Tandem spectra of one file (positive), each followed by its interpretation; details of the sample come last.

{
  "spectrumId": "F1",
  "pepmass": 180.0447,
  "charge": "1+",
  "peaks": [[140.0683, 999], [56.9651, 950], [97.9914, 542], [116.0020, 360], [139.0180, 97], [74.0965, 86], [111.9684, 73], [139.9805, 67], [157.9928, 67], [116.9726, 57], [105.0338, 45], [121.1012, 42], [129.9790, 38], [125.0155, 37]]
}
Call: Unassigned. Observed at 3.7 min.

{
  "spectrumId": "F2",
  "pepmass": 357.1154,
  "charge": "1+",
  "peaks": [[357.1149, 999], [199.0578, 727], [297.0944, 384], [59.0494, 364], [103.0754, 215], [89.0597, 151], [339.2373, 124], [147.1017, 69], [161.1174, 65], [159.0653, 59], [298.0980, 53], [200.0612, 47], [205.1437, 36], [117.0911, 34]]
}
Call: Ion C14H22NaO9+, likely [M+Na]+ of C14H22O9; structure open. (p = 0.99). Observed at 3.8 min.
Peaks:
59.0494 C3H7O+
89.0597 C4H9O2+
103.0754 C5H11O2+
117.0911 C6H13O2+
147.1017 C7H15O3+
159.0653 C7H11O4+ (loss of C7H11NaO5)
161.1174 C8H17O3+ (loss of C6H5NaO6)
199.0578 C7H12NaO5+ (loss of C7H10O4)
205.1437 C10H21O4+ (loss of C4HNaO5)
297.0944 C12H18NaO7+ (loss of C2H4O2)
357.1149 C14H22NaO9+ (precursor)

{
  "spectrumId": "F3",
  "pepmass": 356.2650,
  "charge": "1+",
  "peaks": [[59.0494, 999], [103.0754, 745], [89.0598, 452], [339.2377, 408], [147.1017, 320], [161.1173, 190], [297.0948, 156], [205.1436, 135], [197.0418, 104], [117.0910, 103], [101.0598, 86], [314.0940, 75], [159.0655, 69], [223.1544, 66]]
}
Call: Ion C16H38NO7+, likely [M+NH4]+ of C16H34O7; structure open. Likely class: Organooxygen compounds. (p = 0.97). Observed at 3.8 min.
Peaks:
59.0494 C3H7O+
89.0598 C4H9O2+
101.0598 C5H9O2+
103.0754 C5H11O2+
117.0910 C6H13O2+
147.1017 C7H15O3+
159.0655 C7H11O4+ (loss of C9H27NO3)
161.1173 C8H17O3+ (loss of C8H21NO4)
223.1544 C10H23O5+ (loss of C6H15NO2)
339.2377 C16H35O7+ (loss of NH3)

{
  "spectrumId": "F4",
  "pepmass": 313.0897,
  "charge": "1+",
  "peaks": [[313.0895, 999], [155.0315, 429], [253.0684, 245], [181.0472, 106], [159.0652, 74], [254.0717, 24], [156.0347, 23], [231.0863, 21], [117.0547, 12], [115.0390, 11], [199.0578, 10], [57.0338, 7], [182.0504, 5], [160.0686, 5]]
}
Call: Ion C12H18NaO8+, likely [M+Na]+ of C12H18O8; structure open. (p = 1.00). Observed at 3.8 min.
Peaks:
155.0315 C5H8NaO4+ (loss of C7H10O4)
159.0652 C7H11O4+ (loss of C5H7NaO4)
181.0472 C7H10NaO4+ (loss of C5H8O4)
231.0863 C10H15O6+ (loss of C2H3NaO2)
253.0684 C10H14NaO6+ (loss of C2H4O2)
313.0895 C12H18NaO8+ (precursor)
Possible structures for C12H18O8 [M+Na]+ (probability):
2,3-diacetyloxypropyl 2-acetyloxypropanoate, CC(=O)OCC(COC(=O)C(C)OC(C)=O)OC(C)=O (0.18)
2-(2-acetyloxypropanoyloxy)ethyl 2-acetyloxypropanoate, CC(=O)OC(C)C(=O)OCCOC(=O)C(C)OC(C)=O (0.09)
2-(3-acetyloxypropanoyloxy)ethyl 3-acetyloxypropanoate, CC(=O)OCCC(=O)OCCOC(=O)CCOC(C)=O (0.04)
CC(=O)OCC(COC(C)=O)OC(=O)C(C)OC(C)=O (in silico) (0.03)
not listed (0.66)

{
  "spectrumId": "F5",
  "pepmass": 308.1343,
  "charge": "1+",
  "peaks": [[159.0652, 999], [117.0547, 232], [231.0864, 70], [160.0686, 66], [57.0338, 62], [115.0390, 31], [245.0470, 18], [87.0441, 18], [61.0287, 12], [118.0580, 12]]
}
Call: Ion formula C12H22NO8+; adduct and structure open. (p = 1.00). Observed at 3.8 min.
Peaks:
57.0338 C3H5O+
117.0547 C5H9O3+ (loss of C7H13NO5)
159.0652 C7H11O4+ (loss of C5H11NO4)
231.0864 C10H15O6+ (loss of C2H7NO2)

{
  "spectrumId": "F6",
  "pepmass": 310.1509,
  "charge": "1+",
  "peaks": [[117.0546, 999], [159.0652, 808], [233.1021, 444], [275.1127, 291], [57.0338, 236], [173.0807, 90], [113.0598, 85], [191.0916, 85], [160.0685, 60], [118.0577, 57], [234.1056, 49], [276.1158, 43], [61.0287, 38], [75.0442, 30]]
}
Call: Ion C12H24NO8+, likely [M+NH4]+ of C12H20O8; structure open. Likely class: Glycerolipids. (p = 0.97). Observed at 3.9 min.
Peaks:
57.0338 C3H5O+
113.0598 C6H9O2+ (loss of C6H15NO6)
117.0546 C5H9O3+ (loss of C7H15NO5)
159.0652 C7H11O4+ (loss of C5H13NO4)
173.0807 C8H13O4+ (loss of C4H11NO4)
191.0916 C8H15O5+ (loss of C4H9NO3)
233.1021 C10H17O6+ (loss of C2H7NO2)
275.1127 C12H19O7+ (loss of H2O + NH3)
Possible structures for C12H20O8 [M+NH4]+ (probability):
[3-(2,3-diacetyloxypropoxy)-2-hydroxypropyl] acetate, CC(=O)OCC(O)COCC(COC(C)=O)OC(C)=O (0.23)
CC(=O)OCC(COCC(CO)OC(C)=O)OC(C)=O (0.21)
not listed (0.56)

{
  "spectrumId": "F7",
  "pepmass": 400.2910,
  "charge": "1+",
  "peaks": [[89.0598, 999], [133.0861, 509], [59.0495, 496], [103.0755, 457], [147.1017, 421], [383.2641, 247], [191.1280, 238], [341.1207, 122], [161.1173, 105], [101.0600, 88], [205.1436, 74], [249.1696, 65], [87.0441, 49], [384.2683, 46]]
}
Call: Ion C18H42NO8+, likely [M+NH4]+ of C18H38O8; structure open. Likely class: Organooxygen compounds. (p = 0.98). Observed at 3.9 min.
Peaks:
59.0495 C3H7O+
87.0441 C4H7O2+
89.0598 C4H9O2+
101.0600 C5H9O2+
103.0755 C5H11O2+
133.0861 C6H13O3+
147.1017 C7H15O3+
161.1173 C8H17O3+
191.1280 C9H19O4+
205.1436 C10H21O4+ (loss of C8H21NO4)
383.2641 C18H39O8+ (loss of NH3)

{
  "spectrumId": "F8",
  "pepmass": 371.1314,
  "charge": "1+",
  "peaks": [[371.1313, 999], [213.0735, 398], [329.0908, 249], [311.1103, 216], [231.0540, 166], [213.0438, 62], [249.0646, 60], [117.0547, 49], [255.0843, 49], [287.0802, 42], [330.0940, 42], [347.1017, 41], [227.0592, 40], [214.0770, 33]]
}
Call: Ion C15H24NaO9+, likely [M+Na]+ of C15H24O9; structure open. (p = 0.94). Observed at 3.9 min.
Peaks:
117.0547 C5H9O3+
213.0735 C8H14NaO5+ (loss of C7H10O4)
255.0843 C10H16NaO6+ (loss of C5H8O3)
311.1103 C13H20NaO7+ (loss of C2H4O2)
371.1313 C15H24NaO9+ (precursor)

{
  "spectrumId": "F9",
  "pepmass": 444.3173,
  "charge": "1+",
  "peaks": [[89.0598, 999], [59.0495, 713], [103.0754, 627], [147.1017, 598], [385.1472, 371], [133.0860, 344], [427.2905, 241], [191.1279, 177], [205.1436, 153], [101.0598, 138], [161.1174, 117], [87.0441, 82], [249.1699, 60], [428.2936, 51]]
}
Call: Ion C20H46NO9+, likely [M+NH4]+ of C20H42O9; structure open. Likely class: Organooxygen compounds. (p = 0.95). Observed at 4.0 min.
Peaks:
59.0495 C3H7O+
87.0441 C4H7O2+
89.0598 C4H9O2+
101.0598 C5H9O2+
103.0754 C5H11O2+
133.0860 C6H13O3+
147.1017 C7H15O3+
161.1174 C8H17O3+
191.1279 C9H19O4+
205.1436 C10H21O4+
427.2905 C20H43O9+ (loss of NH3)

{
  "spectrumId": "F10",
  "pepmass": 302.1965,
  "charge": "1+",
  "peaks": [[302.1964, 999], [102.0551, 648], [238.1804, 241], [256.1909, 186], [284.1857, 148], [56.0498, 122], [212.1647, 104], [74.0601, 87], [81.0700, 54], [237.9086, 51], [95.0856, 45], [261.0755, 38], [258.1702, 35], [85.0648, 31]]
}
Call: Ion formula C15H28NO5+; adduct and structure open. (p = 1.00). Observed at 4.0 min.
Peaks:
56.0498 C3H6N+
74.0601 C3H8NO+
81.0700 C6H9+
85.0648 C5H9O+
95.0856 C7H11+
102.0551 C4H8NO2+
212.1647 C12H22NO2+ (loss of C3H6O3)
238.1804 C14H24NO2+ (loss of CH2O2 + H2O)
256.1909 C14H26NO3+ (loss of CH2O2)
258.1702 C13H24NO4+ (loss of C2H4O)
284.1857 C15H26NO4+ (loss of H2O)
302.1964 C15H28NO5+ (precursor)

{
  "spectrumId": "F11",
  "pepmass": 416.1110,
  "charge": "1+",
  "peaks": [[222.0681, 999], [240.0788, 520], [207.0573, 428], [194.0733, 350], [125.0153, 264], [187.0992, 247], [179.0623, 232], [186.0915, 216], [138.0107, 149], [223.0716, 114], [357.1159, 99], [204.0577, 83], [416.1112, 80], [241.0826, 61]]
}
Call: Ion C18H23ClNO8+, likely [M+H]+ of C18H22ClNO8; structure open. Likely class: Organooxygen compounds. (p = 0.93). Observed at 4.0 min.
Peaks:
125.0153 C7H6Cl+
138.0107 C7H5ClN+
179.0623 C11H12Cl+
186.0915 C12H12NO+
187.0992 C12H13NO+•
194.0733 C11H13ClN+
204.0577 C12H11ClN+
207.0573 C12H12ClO+
222.0681 C12H13ClNO+ (loss of C6H10O7)
240.0788 C12H15ClNO2+ (loss of C6H8O6)
416.1112 C18H23ClNO8+ (precursor)
Possible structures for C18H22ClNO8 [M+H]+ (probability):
O=C(O)C1OC(ONC2(c3ccccc3Cl)CCCCC2=O)C(O)C(O)C1O (in silico) (0.22)
not listed (0.78)

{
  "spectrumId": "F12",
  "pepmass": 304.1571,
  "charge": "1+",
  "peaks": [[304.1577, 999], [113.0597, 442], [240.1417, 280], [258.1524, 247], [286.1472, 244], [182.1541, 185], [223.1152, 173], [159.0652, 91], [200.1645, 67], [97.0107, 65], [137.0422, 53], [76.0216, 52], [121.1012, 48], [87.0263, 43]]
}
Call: Ion C14H26NO4S+, likely [M+H]+ of C14H25NO4S; structure open. (p = 0.76). Observed at 4.1 min.
Peaks:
76.0216 C2H6NS+
87.0263 C4H7S+
97.0107 C5H5S+
113.0597 C6H9O2+ (loss of C8H17NO2S)
121.1012 C9H13+ (loss of C5H13NO4S)
137.0422 C8H9S+ (loss of C6H17NO4)
159.0652 C7H11O4+ (loss of C7H15NS)
182.1541 C11H20NO+ (loss of C3H6O3S)
200.1645 C11H22NO2+ (loss of C3H4O2S)
223.1152 C13H19OS+ (loss of CH7NO3)
240.1417 C13H22NOS+ (loss of CH2O2 + H2O)
258.1524 C13H24NO2S+ (loss of CH2O2)
286.1472 C14H24NO3S+ (loss of H2O)
304.1577 C14H26NO4S+ (precursor)
Possible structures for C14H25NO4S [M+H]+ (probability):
O=C(O)CCCCCCCCCC1NC(C(=O)O)CS1 (in silico) (0.16)
not listed (0.84)

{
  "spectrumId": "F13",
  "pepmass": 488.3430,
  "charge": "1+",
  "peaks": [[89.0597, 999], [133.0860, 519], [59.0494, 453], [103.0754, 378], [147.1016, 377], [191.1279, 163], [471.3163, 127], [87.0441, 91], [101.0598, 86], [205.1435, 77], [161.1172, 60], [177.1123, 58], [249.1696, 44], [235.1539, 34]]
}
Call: Ion C22H50NO10+, likely [M+NH4]+ of C22H46O10; structure open. Likely class: Organooxygen compounds. (p = 0.98). Observed at 4.1 min.
Peaks:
59.0494 C3H7O+
87.0441 C4H7O2+
89.0597 C4H9O2+
101.0598 C5H9O2+
103.0754 C5H11O2+
133.0860 C6H13O3+
147.1016 C7H15O3+
161.1172 C8H17O3+
177.1123 C8H17O4+
191.1279 C9H19O4+
205.1435 C10H21O4+
249.1696 C12H25O5+
471.3163 C22H47O10+ (loss of NH3)
Possible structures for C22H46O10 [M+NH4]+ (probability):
CCCOCCOCCOCCOCCOCCOCCOCCOCCOCCOC (0.28)
COCCOCCOCCOCCOCCOCCOCCOCCOCCOC(C)C (0.11)
not listed (0.61)

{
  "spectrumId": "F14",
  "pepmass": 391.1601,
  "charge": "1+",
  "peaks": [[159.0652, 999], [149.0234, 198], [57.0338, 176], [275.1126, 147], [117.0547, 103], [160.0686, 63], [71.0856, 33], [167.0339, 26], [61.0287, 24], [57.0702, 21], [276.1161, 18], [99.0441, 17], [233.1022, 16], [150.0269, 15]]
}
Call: Ion formula C17H27O10+; adduct and structure open. Another ion of the same compound would help confirm this. (p = 0.96). Observed at 4.1 min.
Peaks:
57.0338 C3H5O+
117.0547 C5H9O3+
149.0234 C8H5O3+
159.0652 C7H11O4+
275.1126 C12H19O7+ (loss of C5H8O3)

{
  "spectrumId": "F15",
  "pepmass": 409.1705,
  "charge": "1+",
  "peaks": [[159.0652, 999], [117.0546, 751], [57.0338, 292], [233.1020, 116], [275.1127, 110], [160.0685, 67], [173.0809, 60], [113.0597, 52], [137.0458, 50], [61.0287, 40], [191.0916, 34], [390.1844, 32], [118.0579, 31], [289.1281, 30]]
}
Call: Ion C17H29O11+, likely [M+H]+ of C17H28O11; structure open. Likely class: Glycerolipids. (p = 0.99). Observed at 4.1 min.
Peaks:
57.0338 C3H5O+
61.0287 C2H5O2+
113.0597 C6H9O2+
117.0546 C5H9O3+
159.0652 C7H11O4+
173.0809 C8H13O4+
233.1020 C10H17O6+ (loss of C7H12O5)
275.1127 C12H19O7+ (loss of C5H10O4)
Possible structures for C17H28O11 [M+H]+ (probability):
CC(=O)OCC(COCC(CO)OC(C)=O)OCC(COC(C)=O)OC(C)=O (0.11)
CC(=O)OCC(COCC(CO)OCC(COC(C)=O)OC(C)=O)OC(C)=O (0.07)
CC(=O)OCC(COCC(O)COCC(COC(C)=O)OC(C)=O)OC(C)=O (in silico) (0.04)
not listed (0.78)

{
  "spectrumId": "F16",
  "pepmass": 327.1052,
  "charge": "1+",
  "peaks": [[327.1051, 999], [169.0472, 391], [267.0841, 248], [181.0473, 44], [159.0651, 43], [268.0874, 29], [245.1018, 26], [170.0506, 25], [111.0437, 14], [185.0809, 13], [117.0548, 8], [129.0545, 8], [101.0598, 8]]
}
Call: Ion C13H20NaO8+, likely [M+Na]+ of C13H20O8; structure open. Likely class: Carboxylic acids and derivatives. (p = 0.99). Observed at 4.1 min.
Peaks:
159.0651 C7H11O4+ (loss of C6H9NaO4)
169.0472 C6H10NaO4+ (loss of C7H10O4)
181.0473 C7H10NaO4+ (loss of C6H10O4)
245.1018 C11H17O6+ (loss of C2H3NaO2)
267.0841 C11H16NaO6+ (loss of C2H4O2)
327.1051 C13H20NaO8+ (precursor)
Possible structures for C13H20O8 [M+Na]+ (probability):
CC(=O)OCC(COC(=O)CCCCC(=O)O)OC(C)=O (in silico) (0.08)
CC(=O)OCC(COC(C)=O)OC(=O)CCCCC(=O)O (in silico) (0.07)
not listed (0.85)

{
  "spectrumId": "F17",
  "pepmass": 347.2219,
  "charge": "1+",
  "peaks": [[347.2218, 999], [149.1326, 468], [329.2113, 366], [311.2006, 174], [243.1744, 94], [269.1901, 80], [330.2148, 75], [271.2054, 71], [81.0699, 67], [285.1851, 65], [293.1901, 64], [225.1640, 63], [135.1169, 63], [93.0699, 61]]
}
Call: Ion C21H31O4+, likely [M+H]+ of C21H30O4; structure open. Likely class: Steroids and steroid derivatives. (p = 0.70). Observed at 4.1 min.
Peaks:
81.0699 C6H9+
93.0699 C7H9+
135.1169 C10H15+
149.1326 C11H17+ (loss of C10H14O4)
225.1640 C17H21+ (loss of C4H10O4)
243.1744 C17H23O+ (loss of C4H8O3)
269.1901 C19H25O+ (loss of C2H6O3)
271.2054 C19H27O+ (loss of C2H4O3)
285.1851 C19H25O2+ (loss of C2H6O2)
293.1901 C21H25O+ (loss of 3 H2O)
311.2006 C21H27O2+ (loss of 2 H2O)
329.2113 C21H29O3+ (loss of H2O)
347.2218 C21H31O4+ (precursor)
Possible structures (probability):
Tetrahydrocortisone, CC12CCC(O)CC1CCC1C2C(=O)CC2(C)C1CCC2(O)C(=O)CO as [M+H-H2O]+ (0.19)
CC12CCCC=C1CCC1C2C(=O)CC2(C)C1CCC2(O)C(=O)CO as [M+H]+ (0.09)
21-hydroxy-5beta-pregnane-3,11,20-trione, CC12CC(=O)C3C(CCC4CC(=O)CCC43C)C1CCC2C(=O)CO as [M+H]+ (0.06)
not listed (0.66)

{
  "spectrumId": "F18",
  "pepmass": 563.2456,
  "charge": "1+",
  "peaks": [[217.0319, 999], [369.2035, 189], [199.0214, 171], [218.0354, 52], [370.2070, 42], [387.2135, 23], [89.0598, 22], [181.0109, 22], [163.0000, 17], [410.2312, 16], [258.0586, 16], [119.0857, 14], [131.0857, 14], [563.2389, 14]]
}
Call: Ion C27H40NaO11+, likely [M+Na]+ of C27H40O11; structure open. (p = 0.97). Observed at 4.1 min.
Peaks:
199.0214 C6H8NaO6+
217.0319 C6H10NaO7+
369.2035 C21H30NaO4+ (loss of C6H10O7)

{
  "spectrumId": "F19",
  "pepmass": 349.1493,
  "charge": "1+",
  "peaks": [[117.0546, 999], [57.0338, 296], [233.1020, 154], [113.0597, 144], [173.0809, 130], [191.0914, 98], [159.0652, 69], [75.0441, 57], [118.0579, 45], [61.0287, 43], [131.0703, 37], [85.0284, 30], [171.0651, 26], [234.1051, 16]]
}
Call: Best ion formula, uncertain: C15H25O9+. (p = 0.85). Observed at 4.1 min.
Peaks:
57.0338 C3H5O+
61.0287 C2H5O2+
75.0441 C3H7O2+
113.0597 C6H9O2+
117.0546 C5H9O3+
159.0652 C7H11O4+ (loss of C8H14O5)
173.0809 C8H13O4+ (loss of C7H12O5)
191.0914 C8H15O5+ (loss of C7H10O4)
233.1020 C10H17O6+ (loss of C5H8O3)

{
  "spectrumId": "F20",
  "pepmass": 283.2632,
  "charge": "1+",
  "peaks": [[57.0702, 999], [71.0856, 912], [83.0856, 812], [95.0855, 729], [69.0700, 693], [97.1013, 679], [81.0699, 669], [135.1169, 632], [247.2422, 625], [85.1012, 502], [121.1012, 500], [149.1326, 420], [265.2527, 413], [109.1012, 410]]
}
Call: Ion formula C18H35O2+; adduct and structure open. (p = 1.00). Observed at 4.1 min.
Peaks:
57.0702 C4H9+
69.0700 C5H9+
71.0856 C5H11+
81.0699 C6H9+
83.0856 C6H11+
85.1012 C6H13+ (loss of C12H22O2)
95.0855 C7H11+ (loss of C11H24O2)
97.1013 C7H13+ (loss of C11H22O2)
109.1012 C8H13+ (loss of C10H22O2)
121.1012 C9H13+ (loss of C9H22O2)
135.1169 C10H15+ (loss of C8H20O2)
149.1326 C11H17+ (loss of C7H18O2)
247.2422 C18H31+ (loss of 2 H2O)
265.2527 C18H33O+ (loss of H2O)

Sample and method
Organism or sample type: Baboon
MS platform: Q Exactive
Study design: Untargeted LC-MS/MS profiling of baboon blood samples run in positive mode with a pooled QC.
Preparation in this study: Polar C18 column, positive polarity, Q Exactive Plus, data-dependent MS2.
Method: Polar C18, positive polarity, Q Exactive Plus, ddMS2
Material: blood
Title: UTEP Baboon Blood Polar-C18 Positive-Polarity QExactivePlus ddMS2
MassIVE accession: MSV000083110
